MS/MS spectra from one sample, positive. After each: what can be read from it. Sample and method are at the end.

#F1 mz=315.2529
55.0547	324	C4H7+
57.0704	279	C4H9+
67.0546	548	C5H7+
69.0702	868	C5H9+
81.0700	891	C6H9+
83.0856	822	C6H11+
95.0856	975	C7H11+
97.1012	999	C7H13+
107.0857	278	C8H11+
109.1014	715	C8H13+
111.1170	525	C8H15+
121.1014	440	C9H13+
123.1170	358	C9H15+
133.1015	337	C10H13+
135.1172	293	C10H15+
147.1170	319	C11H15+
149.1326	254	C11H17+
161.1325	400	C12H17+
245.2264	618
256.2635	297
263.2368	468
279.2317	610	C18H31O2+
What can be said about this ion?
Composition C18H35O4+; not identified further. Estimated probability 1.00. Retention 4.6 min.

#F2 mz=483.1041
59.0496	159	C3H7O+
81.0701	95	C6H9+
89.0599	68
90.9767	63
91.8890	90
93.0701	92	C7H9+
95.0855	93	C7H11+
97.0648	108	C6H9O+
101.0599	999	C5H9O2+
109.1014	60	C8H13+
135.1175	76
156.1656	66
159.1177	76
166.0630	72
193.8619	85
226.9079	63
241.1946	95
283.1754	103
363.0717	76
413.3055	595
431.3157	306
447.9857	80
Identity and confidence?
[M+K]+ of C24H25FO5S: Canagliflozin, Cc1ccc(C2OC(CO)C(O)C(O)C2O)cc1Cc1ccc(-c2ccc(F)cc2)s1, or an isomer much like it. Another ion of the same compound would help confirm this. Estimated probability 0.93. Retention 4.4 min.

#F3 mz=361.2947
55.0548	129	C4H7+
67.0546	470	C5H7+
69.0702	271	C5H9+
81.0701	950	C6H9+
83.0857	215	C6H11+
93.0700	214	C7H9+
95.0856	979	C7H11+
97.1013	216	C7H13+
107.0856	200	C8H11+
109.1014	613	C8H13+
121.1014	303	C9H13+
123.1171	358	C9H15+
133.1015	158	C10H13+
135.1171	261	C10H15+
137.1329	151	C10H17+
147.1170	177	C11H15+
149.1327	136	C11H17+
161.1326	220	C12H17+
243.2106	189	C18H27+
261.2213	384	C18H29O+
279.2320	999	C18H31O2+
280.2354	247
Best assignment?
C20H41O5+; most likely C20H40O5 as [M+H]+. No structure assigned. Likely class: Fatty Acyls. Estimated probability 0.97. Retention 4.6 min.
